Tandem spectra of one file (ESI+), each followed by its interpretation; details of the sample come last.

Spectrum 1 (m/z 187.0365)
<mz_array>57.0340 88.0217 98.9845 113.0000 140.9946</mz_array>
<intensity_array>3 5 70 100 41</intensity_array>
<ann>"" "" "H4O4P+" "CH6O4P+" "C2H6O5P+"</ann>
The ion is C4H12O6P+. Observed at 1.1 min.
Chance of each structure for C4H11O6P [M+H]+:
- 2,3-dihydroxypropyl methyl hydrogen phosphate, COP(=O)(O)OCC(O)CO 24%
- 1,3-dihydroxypropan-2-yl methyl hydrogen phosphate, COP(=O)(O)OC(CO)CO 23%
- other 53%

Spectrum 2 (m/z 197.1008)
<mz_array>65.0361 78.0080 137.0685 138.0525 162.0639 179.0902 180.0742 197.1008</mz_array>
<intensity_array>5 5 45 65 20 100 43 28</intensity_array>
<ann>"" "" "C5H10N2NaO+" "C5H9NNaO2+" "" "C6H12N4NaO+" "C6H11N3NaO2+" "precursor"</ann>
Arginine, C6H14N4O2, [M+Na]+, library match (level 2). SMILES NC(N)=NCCCC(N)C(=O)O. Compound class: Carboxylic acids and derivatives. Observed at 0.9 min.

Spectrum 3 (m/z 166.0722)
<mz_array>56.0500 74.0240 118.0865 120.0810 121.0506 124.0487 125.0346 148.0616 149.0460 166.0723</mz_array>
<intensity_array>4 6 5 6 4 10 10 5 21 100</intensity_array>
<ann>"C3H6N+" "" "" "" "C5H5N4+" "" "" "C6H6N5+" "C6H5N4O+" "precursor"</ann>
C6H8N5O+; most likely C6H7N5O as [M+H]+. No structure assigned. Observed at 1.0 min.

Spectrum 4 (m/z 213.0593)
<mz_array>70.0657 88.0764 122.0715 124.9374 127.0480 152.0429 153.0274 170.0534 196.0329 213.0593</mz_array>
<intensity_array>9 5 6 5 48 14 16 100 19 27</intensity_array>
<ann>"C4H8N+" "C4H10NO+" "" "" "C3H8N2NaO2+" "C4H7N3NaO2+" "C4H6N2NaO3+" "C4H9N3NaO3+" "C5H7N3NaO4+" "precursor"</ann>
C5H10N4NaO4+; most likely C5H10N4O4 as [M+Na]+. No structure assigned. Likely class: Carboxylic acids and derivatives. Observed at 1.0 min.
Chance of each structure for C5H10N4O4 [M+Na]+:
- 2,3-bis(carbamoylamino)propanoic acid, NC(=O)NCC(NC(N)=O)C(=O)O (in silico) 15%
- NC(=O)N(CC(N)C(=O)O)C(N)=O (in silico) 7%
- other 78%

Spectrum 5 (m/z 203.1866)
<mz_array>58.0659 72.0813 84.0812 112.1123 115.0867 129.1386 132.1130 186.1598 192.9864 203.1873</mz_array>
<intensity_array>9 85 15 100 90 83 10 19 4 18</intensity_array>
<ann>"C3H8N+" "C4H10N+" "C5H10N+" "C7H14N+" "C5H11N2O+" "C7H17N2+" "C5H14N3O+" "C9H20N3O+" "" "precursor"</ann>
C9H23N4O+; most likely C9H22N4O as [M+H]+. No structure assigned. Likely class: Carboxylic acids and derivatives. Observed at 0.8 min.
Chance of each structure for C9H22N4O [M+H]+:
- NCCCCNCCCNC(=O)CN (in silico) 22%
- other 78%

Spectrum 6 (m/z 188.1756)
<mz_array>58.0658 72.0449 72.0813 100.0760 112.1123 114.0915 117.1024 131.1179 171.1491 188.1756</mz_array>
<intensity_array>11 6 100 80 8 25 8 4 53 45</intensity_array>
<ann>"C3H8N+" "C3H6NO+" "C4H10N+ (*CCCCN)" "C5H10NO+ (*CCCNC(C)=O)" "C7H14N+" "C6H12NO+" "C5H13N2O+ (*NCCCNC(C)=O)" "C6H15N2O+ (*CNCCCNC(C)=O)" "C9H19N2O+" "precursor"</ann>
Level 2: N1-Acetylspermidine | C9H21N3O | [M+H]+ | CC(=O)NCCCNCCCCN. (Carboximidic acids and derivatives). Observed at 0.9 min.

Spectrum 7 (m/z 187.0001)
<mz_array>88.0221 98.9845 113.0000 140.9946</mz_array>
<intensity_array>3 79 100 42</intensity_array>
<ann>"" "H4O4P+" "CH6O4P+" "C2H6O5P+"</ann>
C3H8O7P+; most likely C3H7O7P as [M+H]+. No structure assigned. Observed at 1.1 min.
Chance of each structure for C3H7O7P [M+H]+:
- 3-phosphoglyceric acid, O=C(O)C(O)COP(=O)(O)O 24%
- 2-phosphoglyceric acid, O=C(O)C(CO)OP(=O)(O)O 11%
- other 65%

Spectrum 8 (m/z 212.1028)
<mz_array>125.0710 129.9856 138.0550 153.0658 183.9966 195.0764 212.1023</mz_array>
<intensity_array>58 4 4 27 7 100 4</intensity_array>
<ann>"C6H9N2O+" "" "" "C7H9N2O2+" "" "C9H11N2O3+" "precursor"</ann>
C9H14N3O3+; most likely C9H13N3O3 as [M+H]+. No structure assigned. Likely class: Carboxylic acids and derivatives. Observed at 1.2 min.
Chance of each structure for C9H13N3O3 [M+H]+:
- NC(=O)CC1NC(=O)C2CCCN2C1=O (in silico) 21%
- other 79%

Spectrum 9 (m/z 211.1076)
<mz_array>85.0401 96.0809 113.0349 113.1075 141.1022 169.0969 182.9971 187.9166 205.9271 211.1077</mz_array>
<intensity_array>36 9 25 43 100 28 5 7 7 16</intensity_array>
<ann>"C3H5N2O+" "C6H10N+" "C4H5N2O2+" "C6H13N2+" "C7H13N2O+" "C8H13N2O2+" "" "" "" "precursor"</ann>
The ion is C10H15N2O3+. Likely class: Carboxylic acids and derivatives. Observed at 1.9 min.
Chance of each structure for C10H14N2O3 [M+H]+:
- 1-acetyl-3-(2-methylpropylidene)piperazine-2,5-dione, CC(=O)N1CC(=O)NC(=CC(C)C)C1=O 16%
- other 84%

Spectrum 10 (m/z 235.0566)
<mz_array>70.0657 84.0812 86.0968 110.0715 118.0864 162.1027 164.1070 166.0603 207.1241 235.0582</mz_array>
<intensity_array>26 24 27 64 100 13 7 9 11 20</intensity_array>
<ann>"C4H8N+" "C5H10N+" "C5H12N+" "C5H8N3+" "C5H12NO2+" "" "" "" "" "precursor"</ann>
The ion is C6H13KN4NaO2+. Another ion of the same compound would help confirm this. Observed at 0.9 min.

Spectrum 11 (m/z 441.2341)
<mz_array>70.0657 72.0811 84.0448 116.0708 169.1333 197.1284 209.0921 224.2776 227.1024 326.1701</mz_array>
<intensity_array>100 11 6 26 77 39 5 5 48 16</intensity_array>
<ann>"C4H8N+" "C4H10N+" "C4H6NO+" "C5H10NO2+" "C9H17N2O+" "C10H17N2O2+" "C10H13N2O3+" "" "C10H15N2O4+" ""</ann>
C20H33N4O7+; most likely C20H32N4O7 as [M+H]+. No structure assigned. Likely class: Polypeptides. Observed at 1.5 min.
Chance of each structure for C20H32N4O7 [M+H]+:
- CC(C)C(NC(=O)C1CCCN1)C(=O)NC(CCC(=O)O)C(=O)N1CCCC1C(=O)O (in silico) 22%
- other 78%

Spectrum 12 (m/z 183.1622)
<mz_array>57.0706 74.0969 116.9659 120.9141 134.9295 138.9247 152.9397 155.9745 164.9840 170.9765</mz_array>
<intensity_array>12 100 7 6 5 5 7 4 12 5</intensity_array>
Unassigned. Observed at 1.7 min.

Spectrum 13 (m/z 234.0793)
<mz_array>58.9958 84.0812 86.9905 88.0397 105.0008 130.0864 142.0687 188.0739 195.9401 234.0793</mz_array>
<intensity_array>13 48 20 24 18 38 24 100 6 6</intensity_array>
<ann>"C2H3S+" "C5H10N+" "C3H3OS+" "C3H6NO2+" "C3H5O2S+" "C6H12NO2+" "C7H12NS+" "C8H14NO2S+" "" "precursor"</ann>
C9H16NO4S+; most likely C9H15NO4S as [M+H]+. No structure assigned. Likely class: Carboxylic acids and derivatives. Observed at 1.9 min.
Chance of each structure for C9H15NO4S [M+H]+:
- CC(C)CC1(C(=O)O)NC(C(=O)O)CS1 (in silico) 16%
- other 84%

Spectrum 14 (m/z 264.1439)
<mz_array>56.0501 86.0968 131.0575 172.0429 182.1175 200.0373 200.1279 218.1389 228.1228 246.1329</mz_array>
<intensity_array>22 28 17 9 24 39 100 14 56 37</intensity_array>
<ann>"C3H6N+" "C5H12N+" "" "" "C10H16NO2+" "" "C10H18NO3+" "C10H20NO4+" "C11H18NO4+" "C11H20NO5+"</ann>
C11H22NO6+; most likely C11H21NO6 as [M+H]+. No structure assigned. Likely class: Carboxylic acids and derivatives. Observed at 1.2 min.
Chance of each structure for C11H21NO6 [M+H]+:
- CC(C)CC(NCC(=O)C(O)C(O)CO)C(=O)O 45%
- CC(C)CC(NC(C=O)C(O)C(O)CO)C(=O)O (in silico) 3%
- other 52%

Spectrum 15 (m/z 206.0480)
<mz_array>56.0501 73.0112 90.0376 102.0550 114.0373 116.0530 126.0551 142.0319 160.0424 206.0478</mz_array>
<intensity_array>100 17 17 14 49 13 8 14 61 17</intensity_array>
<ann>"C3H6N+" "C3H5S+" "C3H8NS+" "C4H8NO2+" "C5H8NS+" "C5H10NS+" "C6H8NO2+" "C6H8NOS+" "C6H10NO2S+" "precursor"</ann>
C7H12NO4S+; most likely C7H11NO4S as [M+H]+. No structure assigned. Likely class: Carboxylic acids and derivatives. Observed at 1.2 min.
Chance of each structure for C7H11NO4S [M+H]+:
- CC1(C(=O)O)NC(C(=O)O)CCS1 (in silico) 16%
- 1,4-thiazepane-3,5-dicarboxylic acid, O=C(O)C1CCSCC(C(=O)O)N1 16%
- 2-ethyl-1,3-thiazolidine-2,4-dicarboxylic acid, CCC1(C(=O)O)NC(C(=O)O)CS1 4%
- other 64%

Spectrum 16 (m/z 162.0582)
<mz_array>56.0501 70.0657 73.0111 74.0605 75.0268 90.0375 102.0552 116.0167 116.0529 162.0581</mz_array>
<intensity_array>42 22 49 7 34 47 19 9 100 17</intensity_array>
<ann>"C3H6N+" "C4H8N+" "C3H5S+" "C3H8NO+" "C3H7S+" "C3H8NS+" "C4H8NO2+" "C4H6NOS+" "C5H10NS+" "precursor"</ann>
The ion is C6H12NO2S+. Observed at 1.2 min.
Chance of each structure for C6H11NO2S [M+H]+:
- 2-methyl-1,3-thiazinane-4-carboxylic acid, CC1NC(C(=O)O)CCS1 7%
- 2-(ethenylamino)-4-sulfanylbutanoic acid, C=CNC(CCS)C(=O)O 6%
- O=C1SCCC1NCCO (in silico) 5%
- other 82%

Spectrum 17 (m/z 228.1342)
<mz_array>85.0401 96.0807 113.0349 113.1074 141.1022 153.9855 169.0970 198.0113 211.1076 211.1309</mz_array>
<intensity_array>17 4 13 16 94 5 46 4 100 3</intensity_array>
<ann>"C3H5N2O+" "C6H10N+" "C4H5N2O2+" "C6H13N2+" "C7H13N2O+" "" "C8H13N2O2+" "" "C10H15N2O3+" ""</ann>
C10H18N3O3+; most likely C10H17N3O3 as [M+H]+. No structure assigned. Likely class: Carboxylic acids and derivatives. Observed at 1.9 min.
Chance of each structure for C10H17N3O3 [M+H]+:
- Cordycedipeptide A, CCC(C)C1NC(=O)C(CC(N)=O)NC1=O 39%
- CC(C)CC1NC(=O)C(CC(N)=O)NC1=O 20%
- other 41%

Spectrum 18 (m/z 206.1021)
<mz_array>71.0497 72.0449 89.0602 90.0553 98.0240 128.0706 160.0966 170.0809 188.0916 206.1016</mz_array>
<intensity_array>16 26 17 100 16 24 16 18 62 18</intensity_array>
<ann>"C4H7O+" "C3H6NO+" "C4H9O2+" "C3H8NO2+" "C4H4NO2+" "C6H10NO2+" "C7H14NO3+" "C8H12NO3+" "C8H14NO4+" "precursor"</ann>
C8H16NO5+; most likely C8H15NO5 as [M+H]+. No structure assigned. Likely class: Carboxylic acids and derivatives. Observed at 1.2 min.
Chance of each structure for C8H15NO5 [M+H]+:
- 3-[(2,3-dihydroxy-3-methylbutanoyl)amino]propanoic acid, CC(C)(O)C(O)C(=O)NCCC(=O)O 12%
- 3-[(2,4-dihydroxy-3-methylbutanoyl)amino]propanoic acid, CC(CO)C(O)C(=O)NCCC(=O)O 5%
- other 83%

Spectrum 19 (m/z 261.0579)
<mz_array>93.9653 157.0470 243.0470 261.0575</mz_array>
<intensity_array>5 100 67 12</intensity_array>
<ann>"" "C5H10NaO4+" "C8H12NaO7+" "precursor"</ann>
The ion is C8H14NaO8+. Observed at 1.0 min.
Chance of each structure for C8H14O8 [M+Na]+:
- O=C1OC(C(O)C(O)C(O)CO)C(O)C1O 33%
- 3,4,5-trihydroxy-6-(1,2,3-trihydroxypropyl)oxan-2-one, O=C1OC(C(O)C(O)CO)C(O)C(O)C1O 4%
- other 63%

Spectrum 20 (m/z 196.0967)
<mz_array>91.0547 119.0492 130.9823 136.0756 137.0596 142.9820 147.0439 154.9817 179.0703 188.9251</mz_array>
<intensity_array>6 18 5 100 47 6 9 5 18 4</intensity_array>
<ann>"C7H7+ benzyl/tropylium" "C8H7O+" "" "C8H10NO+ tyrosine immonium" "C8H9O2+" "" "C9H7O2+" "" "C10H11O3+" ""</ann>
Putatively Tyrosine methyl ester (C10H13NO3, [M+H]+): COC(=O)C(N)Cc1ccc(O)cc1. Compound class: Organic acids and derivatives / Carboxylic acids and derivatives. Observed at 1.4 min.

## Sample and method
Source: Escherichia coli
Acquired on: Q Exactive HF
Preparation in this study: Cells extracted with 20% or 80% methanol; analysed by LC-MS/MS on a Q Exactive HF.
This injection: strain: BW25113; genotype: wild type; extract: 20% methanol
Dataset: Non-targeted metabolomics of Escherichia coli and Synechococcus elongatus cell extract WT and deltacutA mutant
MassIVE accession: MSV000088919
